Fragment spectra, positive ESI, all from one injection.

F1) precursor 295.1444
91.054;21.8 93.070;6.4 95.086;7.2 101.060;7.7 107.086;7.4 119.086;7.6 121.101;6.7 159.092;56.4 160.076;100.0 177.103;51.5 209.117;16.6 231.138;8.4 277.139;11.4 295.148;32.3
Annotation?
Likely formula C18H18N2O2 ([M+H]+, ion C18H19N2O2+). (p = 0.95). Retention time: 6.8 min.
Peak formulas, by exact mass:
- m/z 91.054 C7H7+
- m/z 93.070 C7H9+
- m/z 95.086 C7H11+
- m/z 101.060 C5H9O2+
- m/z 107.086 C8H11+
- m/z 119.086 C9H11+
- m/z 121.101 C9H13+
- m/z 159.092 C10H11N2+
- m/z 160.076 C10H10NO+
- m/z 177.103 C10H13N2O+
Chance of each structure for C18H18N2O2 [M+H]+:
- O=C(Cc1ccccc1)NCCc1c[nH]c2ccc(O)cc12 (in silico) 0.06
- N-[2-(2-oxo-1,3-dihydroindol-3-yl)ethyl]-2-phenylacetamide, O=C(Cc1ccccc1)NCCC1C(=O)Nc2ccccc21 0.04
- other 0.90

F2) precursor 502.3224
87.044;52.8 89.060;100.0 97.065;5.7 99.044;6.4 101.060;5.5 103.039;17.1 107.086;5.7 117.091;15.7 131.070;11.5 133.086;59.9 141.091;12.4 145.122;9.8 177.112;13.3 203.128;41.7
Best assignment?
Likely formula C22H44O11 ([M+NH4]+, ion C22H48NO11+). (p = 0.98). Retention time: 6.9 min.
Peak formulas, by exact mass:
- m/z 87.044 C4H7O2+
- m/z 89.060 C4H9O2+
- m/z 97.065 C6H9O+
- m/z 99.044 C5H7O2+
- m/z 101.060 C5H9O2+
- m/z 103.039 C4H7O3+
- m/z 107.086 C8H11+
- m/z 117.091 C6H13O2+
- m/z 131.070 C6H11O3+
- m/z 133.086 C6H13O3+
- m/z 141.091 C8H13O2+
- m/z 145.122 C8H17O2+
- m/z 177.112 C8H17O4+
- m/z 203.128 C10H19O4+

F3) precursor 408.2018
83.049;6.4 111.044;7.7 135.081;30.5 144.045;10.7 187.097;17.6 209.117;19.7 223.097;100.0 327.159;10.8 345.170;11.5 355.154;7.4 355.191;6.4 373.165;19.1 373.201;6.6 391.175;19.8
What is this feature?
Likely formula C21H26O7 ([M+NH4]+, ion C21H30NO7+). (p = 0.98). Retention time: 6.9 min.
Peak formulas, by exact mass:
- m/z 83.049 C5H7O+
- m/z 111.044 C6H7O2+
- m/z 135.081 C9H11O+
- m/z 187.097 C9H15O4+
- m/z 209.117 C12H17O3+
- m/z 223.097 C12H15O4+
- m/z 327.159 C20H23O4+ (CH7NO3 lost)
- m/z 345.170 C20H25O5+ (CH5NO2 lost)
- m/z 355.154 C21H23O5+ (2 H2O + NH3 lost)
- m/z 373.165 C21H25O6+ (H2O + NH3 lost)
- m/z 391.175 C21H27O7+ (NH3 lost)
Chance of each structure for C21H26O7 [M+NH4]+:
- CC(C)(c1ccc(OCC(O)CO)cc1)c1ccc(OCC(O)C(=O)O)cc1 (in silico) 0.10
- other 0.90

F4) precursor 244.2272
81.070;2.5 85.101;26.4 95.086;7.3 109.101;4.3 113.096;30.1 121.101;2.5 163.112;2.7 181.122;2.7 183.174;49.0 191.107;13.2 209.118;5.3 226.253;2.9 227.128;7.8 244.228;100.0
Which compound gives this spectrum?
The ion is C14H30NO2+. (p = 0.99). Retention time: 7.0 min.
Peak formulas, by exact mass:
- m/z 81.070 C6H9+
- m/z 85.101 C6H13+
- m/z 95.086 C7H11+
- m/z 109.101 C8H13+
- m/z 113.096 C7H13O+
- m/z 121.101 C9H13+
- m/z 183.174 C12H23O+ (C2H7NO lost)
- m/z 244.228 precursor

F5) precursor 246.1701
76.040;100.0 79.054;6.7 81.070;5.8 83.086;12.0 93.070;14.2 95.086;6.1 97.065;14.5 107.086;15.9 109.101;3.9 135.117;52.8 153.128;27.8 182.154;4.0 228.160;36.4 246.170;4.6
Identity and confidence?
Neutral formula C12H23NO4 ([M+H]+); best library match 3-hydroxydecanoyl glycine, SMILES OC(=O)CNC(=O)CC(O)CCCCCCC. Retention time: 7.1 min.
Peak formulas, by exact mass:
- m/z 76.040 C2H6NO2+
- m/z 79.054 C6H7+
- m/z 81.070 C6H9+
- m/z 83.086 C6H11+
- m/z 93.070 C7H9+
- m/z 95.086 C7H11+
- m/z 97.065 C6H9O+
- m/z 107.086 C8H11+
- m/z 109.101 C8H13+
- m/z 135.117 C10H15+
- m/z 153.128 C10H17O+ (C2H7NO3 lost)
- m/z 182.154 C11H20NO+ (CH2O2 + H2O lost)
- m/z 228.160 C12H22NO3+ (H2O lost)
- m/z 246.170 precursor

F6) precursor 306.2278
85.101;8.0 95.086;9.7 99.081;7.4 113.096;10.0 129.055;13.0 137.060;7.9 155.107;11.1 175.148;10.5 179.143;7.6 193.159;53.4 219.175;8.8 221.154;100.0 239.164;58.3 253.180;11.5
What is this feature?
Likely formula C15H28O5 ([M+NH4]+, ion C15H32NO5+). (p = 0.96). Retention time: 7.3 min.
Peak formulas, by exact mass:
- m/z 85.101 C6H13+
- m/z 95.086 C7H11+
- m/z 99.081 C6H11O+
- m/z 113.096 C7H13O+
- m/z 129.055 C6H9O3+
- m/z 137.060 C8H9O2+
- m/z 155.107 C9H15O2+
- m/z 175.148 C13H19+
- m/z 179.143 C12H19O+
- m/z 193.159 C13H21O+
- m/z 221.154 C14H21O2+ (CH11NO3 lost)
- m/z 239.164 C14H23O3+ (CH9NO2 lost)
- m/z 253.180 C15H25O3+ (2 H2O + NH3 lost)

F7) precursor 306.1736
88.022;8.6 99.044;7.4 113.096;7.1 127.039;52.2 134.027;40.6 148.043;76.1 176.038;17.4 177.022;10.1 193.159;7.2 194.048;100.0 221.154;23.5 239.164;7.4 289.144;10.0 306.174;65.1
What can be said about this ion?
Formula only (level 4): C14H27NO4S, [M+H]+. Retention time: 7.4 min.
Peak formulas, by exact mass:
- m/z 88.022 C3H6NS+
- m/z 99.044 C5H7O2+
- m/z 113.096 C7H13O+
- m/z 127.039 C6H7O3+
- m/z 134.027 C4H8NO2S+
- m/z 148.043 C5H10NO2S+
- m/z 176.038 C6H10NO3S+
- m/z 177.022 C6H9O4S+
- m/z 193.159 C13H21O+
- m/z 194.048 C6H12NO4S+
- m/z 221.154 C14H21O2+ (H7NO2S lost)
- m/z 239.164 C14H23O3+ (H5NOS lost)
- m/z 306.174 precursor

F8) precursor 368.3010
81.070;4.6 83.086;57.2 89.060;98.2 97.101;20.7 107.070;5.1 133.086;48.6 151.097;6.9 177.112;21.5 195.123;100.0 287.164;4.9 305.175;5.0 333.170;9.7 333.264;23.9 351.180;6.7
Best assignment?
Likely formula C18H38O6 ([M+NH4]+, ion C18H42NO6+). (p = 0.97). Retention time: 7.6 min.
Peak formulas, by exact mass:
- m/z 81.070 C6H9+
- m/z 83.086 C6H11+
- m/z 89.060 C4H9O2+
- m/z 97.101 C7H13+
- m/z 107.070 C4H11O3+
- m/z 133.086 C6H13O3+
- m/z 151.097 C6H15O4+
- m/z 177.112 C8H17O4+
- m/z 195.123 C8H19O5+
- m/z 333.264 C18H37O5+ (H2O + NH3 lost)
Chance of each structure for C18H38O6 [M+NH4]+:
- OCCCCCCCCCCOCCOCCOCCOCCO (in silico) 0.08
- 1-[2-[2-[2-(2-hydroxyethoxy)ethoxy]ethoxy]ethoxy]decan-2-ol, CCCCCCCCC(O)COCCOCCOCCOCCO 0.03
- other 0.89

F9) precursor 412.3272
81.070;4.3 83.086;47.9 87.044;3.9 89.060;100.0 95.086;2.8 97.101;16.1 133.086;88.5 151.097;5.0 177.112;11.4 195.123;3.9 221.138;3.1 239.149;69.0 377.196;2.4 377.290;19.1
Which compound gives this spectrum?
Likely formula C20H42O7 ([M+NH4]+, ion C20H46NO7+). (p = 0.99). Retention time: 7.7 min.
Peak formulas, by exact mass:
- m/z 81.070 C6H9+
- m/z 83.086 C6H11+
- m/z 89.060 C4H9O2+
- m/z 97.101 C7H13+
- m/z 133.086 C6H13O3+
- m/z 151.097 C6H15O4+
- m/z 177.112 C8H17O4+
- m/z 239.149 C10H23O6+
- m/z 377.290 C20H41O6+ (H2O + NH3 lost)
Chance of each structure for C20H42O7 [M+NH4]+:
- OCCCCCCCCCCOCCOCCOCCOCCOCCO (in silico) 0.09
- CCCCCCCCC(O)COCCOCCOCCOCCOCCO 0.07
- other 0.84

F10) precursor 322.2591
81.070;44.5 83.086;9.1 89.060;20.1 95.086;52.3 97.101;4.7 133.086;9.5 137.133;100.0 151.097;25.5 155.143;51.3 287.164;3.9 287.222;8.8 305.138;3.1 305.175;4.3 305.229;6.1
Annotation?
Likely formula C16H32O5 ([M+NH4]+, ion C16H36NO5+). (p = 0.99). Retention time: 7.7 min.
Peak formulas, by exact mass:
- m/z 81.070 C6H9+
- m/z 83.086 C6H11+
- m/z 89.060 C4H9O2+
- m/z 95.086 C7H11+
- m/z 97.101 C7H13+
- m/z 133.086 C6H13O3+
- m/z 137.133 C10H17+
- m/z 151.097 C6H15O4+
- m/z 155.143 C10H19O+
- m/z 287.222 C16H31O4+ (H2O + NH3 lost)
Chance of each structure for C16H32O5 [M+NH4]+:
- CC(=O)CCCCCCCCOCCOCCOCCO (in silico) 0.13
- O=CCCCCCCCCCOCCOCCOCCO (in silico) 0.04
- other 0.83

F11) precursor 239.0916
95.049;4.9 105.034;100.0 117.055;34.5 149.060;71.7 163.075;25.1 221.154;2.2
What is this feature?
Likely formula C12H14O5 ([M+H]+, ion C12H15O5+). (p = 0.99). Retention time: 7.7 min.
Peak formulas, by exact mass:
- m/z 95.049 C6H7O+
- m/z 105.034 C7H5O+
- m/z 117.055 C5H9O3+
- m/z 149.060 C9H9O2+ (C3H6O3 lost)
- m/z 163.075 C10H11O2+ (C2H4O3 lost)

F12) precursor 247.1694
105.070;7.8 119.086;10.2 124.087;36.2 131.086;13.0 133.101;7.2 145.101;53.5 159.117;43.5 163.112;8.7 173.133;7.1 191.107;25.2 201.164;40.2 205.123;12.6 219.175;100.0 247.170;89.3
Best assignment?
The ion is C16H23O2+. (p = 1.00). Retention time: 7.8 min.
Peak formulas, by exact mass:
- m/z 105.070 C8H9+
- m/z 119.086 C9H11+
- m/z 131.086 C10H11+
- m/z 133.101 C10H13+
- m/z 145.101 C11H13+
- m/z 159.117 C12H15+ (C4H8O2 lost)
- m/z 163.112 C11H15O+ (C5H8O lost)
- m/z 173.133 C13H17+ (C3H6O2 lost)
- m/z 191.107 C12H15O2+ (C4H8 lost)
- m/z 201.164 C15H21+ (CH2O2 lost)
- m/z 205.123 C13H17O2+ (C3H6 lost)
- m/z 219.175 C15H23O+ (CO lost)
- m/z 247.170 precursor

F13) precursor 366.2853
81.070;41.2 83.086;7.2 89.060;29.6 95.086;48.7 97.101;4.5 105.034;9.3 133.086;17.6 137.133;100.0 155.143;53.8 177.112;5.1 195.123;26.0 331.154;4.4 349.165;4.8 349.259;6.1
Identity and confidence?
Likely formula C18H36O6 ([M+NH4]+, ion C18H40NO6+). (p = 0.96). Retention time: 7.9 min.
Peak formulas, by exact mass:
- m/z 81.070 C6H9+
- m/z 83.086 C6H11+
- m/z 89.060 C4H9O2+
- m/z 95.086 C7H11+
- m/z 97.101 C7H13+
- m/z 105.034 C7H5O+
- m/z 133.086 C6H13O3+
- m/z 137.133 C10H17+
- m/z 155.143 C10H19O+
- m/z 177.112 C8H17O4+
- m/z 195.123 C8H19O5+
- m/z 349.259 C18H37O6+ (NH3 lost)

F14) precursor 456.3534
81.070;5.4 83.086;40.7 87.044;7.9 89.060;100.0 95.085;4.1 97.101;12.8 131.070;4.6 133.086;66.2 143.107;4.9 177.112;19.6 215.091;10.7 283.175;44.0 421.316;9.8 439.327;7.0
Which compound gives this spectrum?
Likely formula C22H46O8 ([M+NH4]+, ion C22H50NO8+). Likely class: Organooxygen compounds. (p = 0.97). Retention time: 7.9 min.
Peak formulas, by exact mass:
- m/z 81.070 C6H9+
- m/z 83.086 C6H11+
- m/z 87.044 C4H7O2+
- m/z 89.060 C4H9O2+
- m/z 95.085 C7H11+
- m/z 97.101 C7H13+
- m/z 131.070 C6H11O3+
- m/z 133.086 C6H13O3+
- m/z 143.107 C8H15O2+
- m/z 177.112 C8H17O4+
- m/z 215.091 C10H15O5+
- m/z 283.175 C12H27O7+
- m/z 421.316 C22H45O7+ (H2O + NH3 lost)
- m/z 439.327 C22H47O8+ (NH3 lost)
Chance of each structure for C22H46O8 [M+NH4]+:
- CCCCCCCCC(O)COCCOCCOCCOCCOCCOCCO 0.30
- other 0.70

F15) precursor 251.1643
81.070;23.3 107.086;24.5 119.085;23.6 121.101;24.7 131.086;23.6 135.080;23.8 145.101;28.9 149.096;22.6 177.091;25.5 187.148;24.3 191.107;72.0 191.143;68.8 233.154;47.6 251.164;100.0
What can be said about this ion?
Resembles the [M+H-H2O]+ spectrum of artemisinin (CC1CCC2C(C)C(=O)OC3OC4(C)CCC1C32OO4, m/z 265.1434); the precursor differs by +H2 -O. That gives C15H23O3+. The scaffold is a hypothesis. Retention time: 7.9 min.
Peak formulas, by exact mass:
- m/z 81.070 C6H9+
- m/z 107.086 C8H11+
- m/z 119.085 C9H11+
- m/z 121.101 C9H13+
- m/z 131.086 C10H11+
- m/z 135.080 C9H11O+
- m/z 145.101 C11H13+
- m/z 149.096 C10H13O+
- m/z 177.091 C11H13O2+ (C4H10O lost)
- m/z 187.148 C14H19+ (CH2O2 + H2O lost)
- m/z 191.107 C12H15O2+ (C3H8O lost)
- m/z 191.143 C13H19O+ (C2H4O2 lost)
- m/z 233.154 C15H21O2+ (H2O lost)
- m/z 251.164 precursor

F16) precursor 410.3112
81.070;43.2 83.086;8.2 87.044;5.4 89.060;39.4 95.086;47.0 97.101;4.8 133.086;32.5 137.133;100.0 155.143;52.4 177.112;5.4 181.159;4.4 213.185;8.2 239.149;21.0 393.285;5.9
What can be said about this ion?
Likely formula C20H40O7 ([M+NH4]+, ion C20H44NO7+). (p = 0.99). Retention time: 8.0 min.
Peak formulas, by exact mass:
- m/z 81.070 C6H9+
- m/z 83.086 C6H11+
- m/z 87.044 C4H7O2+
- m/z 89.060 C4H9O2+
- m/z 95.086 C7H11+
- m/z 97.101 C7H13+
- m/z 133.086 C6H13O3+
- m/z 137.133 C10H17+
- m/z 155.143 C10H19O+
- m/z 177.112 C8H17O4+
- m/z 181.159 C12H21O+
- m/z 213.185 C13H25O2+
- m/z 239.149 C10H23O6+
- m/z 393.285 C20H41O7+ (NH3 lost)

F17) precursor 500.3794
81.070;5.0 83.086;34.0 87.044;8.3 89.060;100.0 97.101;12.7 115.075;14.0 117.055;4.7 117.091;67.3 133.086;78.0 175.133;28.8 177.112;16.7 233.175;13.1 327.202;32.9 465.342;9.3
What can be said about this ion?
Likely formula C24H50O9 ([M+NH4]+, ion C24H54NO9+). (p = 0.98). Retention time: 8.0 min.
Peak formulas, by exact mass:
- m/z 81.070 C6H9+
- m/z 83.086 C6H11+
- m/z 87.044 C4H7O2+
- m/z 89.060 C4H9O2+
- m/z 97.101 C7H13+
- m/z 115.075 C6H11O2+
- m/z 117.055 C5H9O3+
- m/z 117.091 C6H13O2+
- m/z 133.086 C6H13O3+
- m/z 175.133 C9H19O3+
- m/z 177.112 C8H17O4+
- m/z 233.175 C12H25O4+
- m/z 327.202 C14H31O8+
- m/z 465.342 C24H49O8+ (H2O + NH3 lost)
Chance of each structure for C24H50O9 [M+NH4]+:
- CCCCCCCCC(O)COCCOCCOCCOCCOCCOCCOCCO 0.15
- OCCCCCCCCCCOCCOCCOCCOCCOCCOCCOCCO (in silico) 0.06
- other 0.79

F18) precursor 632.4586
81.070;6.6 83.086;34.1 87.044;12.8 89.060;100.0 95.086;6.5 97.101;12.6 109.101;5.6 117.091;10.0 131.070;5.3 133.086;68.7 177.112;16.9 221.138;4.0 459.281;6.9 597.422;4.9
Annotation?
Likely formula C30H62O12 ([M+NH4]+, ion C30H66NO12+). Likely class: Organooxygen compounds. (p = 0.92). Retention time: 8.0 min.
Peak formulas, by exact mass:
- m/z 81.070 C6H9+
- m/z 83.086 C6H11+
- m/z 87.044 C4H7O2+
- m/z 89.060 C4H9O2+
- m/z 95.086 C7H11+
- m/z 97.101 C7H13+
- m/z 109.101 C8H13+
- m/z 117.091 C6H13O2+
- m/z 131.070 C6H11O3+
- m/z 133.086 C6H13O3+
- m/z 177.112 C8H17O4+
- m/z 459.281 C20H43O11+
- m/z 597.422 C30H61O11+ (H2O + NH3 lost)
Chance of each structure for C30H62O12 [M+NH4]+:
- OCCCCCCCCCCOCCOCCOCCOCCOCCOCCOCCOCCOCCOCCO (in silico) 0.09
- CCCCCCCCC(O)COCCOCCOCCOCCOCCOCCOCCOCCOCCOCCO (in silico) 0.05
- other 0.86

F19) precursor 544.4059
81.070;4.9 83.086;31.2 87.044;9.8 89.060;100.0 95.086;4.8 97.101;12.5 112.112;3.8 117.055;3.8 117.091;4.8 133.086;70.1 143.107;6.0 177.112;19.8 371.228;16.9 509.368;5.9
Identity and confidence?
Likely formula C26H54O10 ([M+NH4]+, ion C26H58NO10+). (p = 0.97). Retention time: 8.0 min.
Peak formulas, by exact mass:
- m/z 81.070 C6H9+
- m/z 83.086 C6H11+
- m/z 87.044 C4H7O2+
- m/z 89.060 C4H9O2+
- m/z 95.086 C7H11+
- m/z 97.101 C7H13+
- m/z 117.091 C6H13O2+
- m/z 133.086 C6H13O3+
- m/z 143.107 C8H15O2+
- m/z 177.112 C8H17O4+
- m/z 371.228 C16H35O9+
- m/z 509.368 C26H53O9+ (H2O + NH3 lost)
Chance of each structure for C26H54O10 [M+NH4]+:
- CCCCCCCCC(O)COCCOCCOCCOCCOCCOCCOCCOCCO 0.34
- OCCCCCCCCCCOCCOCCOCCOCCOCCOCCOCCOCCO (in silico) 0.05
- other 0.61

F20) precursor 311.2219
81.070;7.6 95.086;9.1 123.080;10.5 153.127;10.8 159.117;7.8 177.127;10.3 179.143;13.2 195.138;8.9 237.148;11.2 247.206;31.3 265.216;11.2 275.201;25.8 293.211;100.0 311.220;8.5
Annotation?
The ion is C18H31O4+. (p = 0.99). Retention time: 8.2 min.
Peak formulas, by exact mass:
- m/z 81.070 C6H9+
- m/z 95.086 C7H11+
- m/z 123.080 C8H11O+
- m/z 153.127 C10H17O+
- m/z 159.117 C12H15+
- m/z 177.127 C12H17O+
- m/z 179.143 C12H19O+
- m/z 195.138 C12H19O2+
- m/z 237.148 C14H21O3+ (C4H10O lost)
- m/z 247.206 C17H27O+ (CH2O2 + H2O lost)
- m/z 265.216 C17H29O2+ (CH2O2 lost)
- m/z 275.201 C18H27O2+ (2 H2O lost)
- m/z 293.211 C18H29O3+ (H2O lost)
- m/z 311.220 precursor

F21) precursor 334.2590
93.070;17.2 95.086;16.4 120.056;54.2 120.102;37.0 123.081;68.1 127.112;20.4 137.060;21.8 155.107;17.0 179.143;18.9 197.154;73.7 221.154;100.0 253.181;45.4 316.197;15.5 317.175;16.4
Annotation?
The ion is C17H36NO5+. (p = 0.97). Retention time: 8.2 min.
Peak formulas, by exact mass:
- m/z 93.070 C7H9+
- m/z 95.086 C7H11+
- m/z 123.081 C8H11O+
- m/z 127.112 C8H15O+
- m/z 137.060 C8H9O2+
- m/z 155.107 C9H15O2+
- m/z 179.143 C12H19O+
- m/z 221.154 C14H21O2+
- m/z 253.181 C15H25O3+ (C2H11NO2 lost)

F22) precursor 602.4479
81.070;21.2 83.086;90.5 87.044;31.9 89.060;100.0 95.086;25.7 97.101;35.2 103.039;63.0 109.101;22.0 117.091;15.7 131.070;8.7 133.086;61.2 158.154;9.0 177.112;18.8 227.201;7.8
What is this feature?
Likely formula C29H60O11 ([M+NH4]+, ion C29H64NO11+). (p = 0.91). Retention time: 8.2 min.
Peak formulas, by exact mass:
- m/z 81.070 C6H9+
- m/z 83.086 C6H11+
- m/z 87.044 C4H7O2+
- m/z 89.060 C4H9O2+
- m/z 95.086 C7H11+
- m/z 97.101 C7H13+
- m/z 103.039 C4H7O3+
- m/z 109.101 C8H13+
- m/z 117.091 C6H13O2+
- m/z 131.070 C6H11O3+
- m/z 133.086 C6H13O3+
- m/z 158.154 C9H20NO+
- m/z 177.112 C8H17O4+
- m/z 227.201 C14H27O2+
Chance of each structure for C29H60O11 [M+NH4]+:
- CCCCCCCCCCCCC(OO)OCCOCCOCCOCCOCCOCCOCCOCCO 0.06
- OCCCCCCCCCCCOCCOCCOCCOCCOCCOCCOCCOCCOCCO (in silico) 0.05
- CCCCCCCCCC(O)COCCOCCOCCOCCOCCOCCOCCOCCOCCO 0.05
- other 0.84

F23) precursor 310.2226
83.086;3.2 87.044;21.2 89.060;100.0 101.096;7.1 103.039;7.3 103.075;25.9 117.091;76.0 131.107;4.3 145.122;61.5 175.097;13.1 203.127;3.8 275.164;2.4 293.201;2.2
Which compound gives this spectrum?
Likely formula C14H28O6 ([M+NH4]+, ion C14H32NO6+). (p = 0.95). Retention time: 8.3 min.
Peak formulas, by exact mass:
- m/z 87.044 C4H7O2+
- m/z 89.060 C4H9O2+
- m/z 101.096 C6H13O+
- m/z 103.039 C4H7O3+
- m/z 103.075 C5H11O2+
- m/z 117.091 C6H13O2+
- m/z 131.107 C7H15O2+
- m/z 145.122 C8H17O2+
Chance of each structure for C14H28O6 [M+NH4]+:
- CCCCOCCOCCOCC(=O)OCCOCC (in silico) 0.08
- ethyl 2-[2-[2-(2-butoxyethoxy)ethoxy]ethoxy]acetate, CCCCOCCOCCOCCOCC(=O)OCC 0.05
- other 0.87

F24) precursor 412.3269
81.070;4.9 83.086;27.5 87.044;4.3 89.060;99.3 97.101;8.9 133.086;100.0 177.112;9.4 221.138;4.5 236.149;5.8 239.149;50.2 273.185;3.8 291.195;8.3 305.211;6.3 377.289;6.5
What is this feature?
Likely formula C20H42O7 ([M+NH4]+, ion C20H46NO7+). Likely class: Organooxygen compounds. (p = 0.96). Retention time: 8.3 min.
Peak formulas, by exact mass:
- m/z 81.070 C6H9+
- m/z 83.086 C6H11+
- m/z 87.044 C4H7O2+
- m/z 89.060 C4H9O2+
- m/z 97.101 C7H13+
- m/z 133.086 C6H13O3+
- m/z 177.112 C8H17O4+
- m/z 221.138 C10H21O5+
- m/z 239.149 C10H23O6+
- m/z 377.289 C20H41O6+ (H2O + NH3 lost)
Chance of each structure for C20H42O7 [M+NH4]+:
- OCCCCCCCCCCOCCOCCOCCOCCOCCO (in silico) 0.09
- CCCCCCCCC(O)COCCOCCOCCOCCOCCO 0.07
- other 0.84

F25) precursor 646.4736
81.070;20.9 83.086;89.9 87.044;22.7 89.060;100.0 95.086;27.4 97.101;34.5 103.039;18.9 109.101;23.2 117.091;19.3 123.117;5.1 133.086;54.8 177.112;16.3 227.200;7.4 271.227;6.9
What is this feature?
Likely formula C31H64O12 ([M+NH4]+, ion C31H68NO12+). (p = 0.94). Retention time: 8.3 min.
Peak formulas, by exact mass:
- m/z 81.070 C6H9+
- m/z 83.086 C6H11+
- m/z 87.044 C4H7O2+
- m/z 89.060 C4H9O2+
- m/z 95.086 C7H11+
- m/z 97.101 C7H13+
- m/z 103.039 C4H7O3+
- m/z 109.101 C8H13+
- m/z 117.091 C6H13O2+
- m/z 123.117 C9H15+
- m/z 133.086 C6H13O3+
- m/z 177.112 C8H17O4+
- m/z 227.200 C14H27O2+
- m/z 271.227 C16H31O3+
Chance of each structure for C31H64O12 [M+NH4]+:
- OCCCCCCCCCCCOCCOCCOCCOCCOCCOCCOCCOCCOCCOCCO (in silico) 0.04
- CCCCCCCCCC(O)COCCOCCOCCOCCOCCOCCOCCOCCOCCOCCO (in silico) 0.04
- CCCCCCCCCCC(O)OCCOCCOCCOCCOCCOCCOCCOCCOCCOCCO (in silico) 0.03
- other 0.89

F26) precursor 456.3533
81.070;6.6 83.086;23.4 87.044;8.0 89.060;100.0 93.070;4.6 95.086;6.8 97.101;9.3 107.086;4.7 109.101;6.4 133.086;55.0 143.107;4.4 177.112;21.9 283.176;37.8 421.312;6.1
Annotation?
Likely formula C22H46O8 ([M+NH4]+, ion C22H50NO8+). (p = 0.95). Retention time: 8.4 min.
Peak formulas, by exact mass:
- m/z 81.070 C6H9+
- m/z 83.086 C6H11+
- m/z 87.044 C4H7O2+
- m/z 89.060 C4H9O2+
- m/z 93.070 C7H9+
- m/z 95.086 C7H11+
- m/z 97.101 C7H13+
- m/z 107.086 C8H11+
- m/z 109.101 C8H13+
- m/z 133.086 C6H13O3+
- m/z 143.107 C8H15O2+
- m/z 177.112 C8H17O4+
- m/z 283.176 C12H27O7+
Chance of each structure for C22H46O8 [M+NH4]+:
- CCCCCCCCC(O)COCCOCCOCCOCCOCCOCCO 0.10
- OCCCCCCCCCCOCCOCCOCCOCCOCCOCCO (in silico) 0.04
- other 0.86

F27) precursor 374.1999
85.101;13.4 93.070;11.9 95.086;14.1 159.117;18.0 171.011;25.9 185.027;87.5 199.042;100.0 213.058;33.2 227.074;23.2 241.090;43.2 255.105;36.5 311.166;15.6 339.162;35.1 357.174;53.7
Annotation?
The ion is C18H32NO5S+. (p = 0.99). Retention time: 8.4 min.
Peak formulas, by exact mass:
- m/z 85.101 C6H13+
- m/z 93.070 C7H9+
- m/z 95.086 C7H11+
- m/z 159.117 C12H15+
- m/z 171.011 C7H7O3S+
- m/z 185.027 C8H9O3S+
- m/z 199.042 C9H11O3S+
- m/z 213.058 C10H13O3S+
- m/z 227.074 C11H15O3S+
- m/z 241.090 C12H17O3S+
- m/z 255.105 C13H19O3S+
- m/z 339.162 C18H27O4S+ (H2O + NH3 lost)
- m/z 357.174 C18H29O5S+ (NH3 lost)

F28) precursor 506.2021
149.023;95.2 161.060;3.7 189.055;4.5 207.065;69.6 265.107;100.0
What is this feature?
Likely formula C25H28O10 ([M+NH4]+, ion C25H32NO10+). (p = 0.96). Retention time: 8.4 min.
Peak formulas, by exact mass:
- m/z 149.023 C8H5O3+
- m/z 189.055 C11H9O3+
- m/z 207.065 C11H11O4+
- m/z 265.107 C14H17O5+
Chance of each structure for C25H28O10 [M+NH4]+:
- CC(O)COC(=O)c1ccc(C(=O)OCC(C)OC(=O)c2ccc(C(=O)OCC(C)O)cc2)cc1 0.06
- CC(O)COC(=O)c1ccccc1C(=O)OCC(C)OC(=O)c1ccccc1C(=O)OCC(C)O (in silico) 0.04
- other 0.90

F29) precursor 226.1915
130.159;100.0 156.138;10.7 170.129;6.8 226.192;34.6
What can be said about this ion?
Likely formula C12H23N3O ([M+H]+, ion C12H24N3O+). Likely class: Organic carbonic acids and derivatives. (p = 0.98). Retention time: 8.4 min.
Peak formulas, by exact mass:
- m/z 130.159 C8H20N+ (C4H4N2O lost)
- m/z 156.138 C9H18NO+ (C3H6N2 lost)
- m/z 170.129 C8H16N3O+ (C4H8 lost)
- m/z 226.192 precursor
Chance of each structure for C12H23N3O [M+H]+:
- CCCCN(CCCC)C(=O)NCCC#N (in silico) 0.11
- other 0.89

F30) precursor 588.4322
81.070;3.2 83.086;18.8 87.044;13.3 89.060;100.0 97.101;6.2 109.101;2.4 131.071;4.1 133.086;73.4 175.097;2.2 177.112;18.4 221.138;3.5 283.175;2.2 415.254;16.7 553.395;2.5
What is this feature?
Likely formula C28H58O11 ([M+NH4]+, ion C28H62NO11+). (p = 0.93). Retention time: 8.5 min.
Peak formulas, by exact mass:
- m/z 83.086 C6H11+
- m/z 87.044 C4H7O2+
- m/z 89.060 C4H9O2+
- m/z 97.101 C7H13+
- m/z 131.071 C6H11O3+
- m/z 133.086 C6H13O3+
- m/z 177.112 C8H17O4+
- m/z 415.254 C18H39O10+
Chance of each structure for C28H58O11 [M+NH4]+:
- CCCCCCCCC(O)COCCOCCOCCOCCOCCOCCOCCOCCOCCO 0.25
- OCCCCCCCCCCOCCOCCOCCOCCOCCOCCOCCOCCOCCO (in silico) 0.09
- other 0.66

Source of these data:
Source given for the study: environmental samples
MS platform: Q Exactive
Study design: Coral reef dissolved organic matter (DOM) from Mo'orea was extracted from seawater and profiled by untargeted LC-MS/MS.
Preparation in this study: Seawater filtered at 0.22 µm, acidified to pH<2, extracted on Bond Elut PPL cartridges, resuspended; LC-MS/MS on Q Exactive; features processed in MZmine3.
Method: Q Exactive LC-MS/MS, PPL extract
Setting: coral reef, Mo'orea
Material: seawater DOM (PPL extract)
Project: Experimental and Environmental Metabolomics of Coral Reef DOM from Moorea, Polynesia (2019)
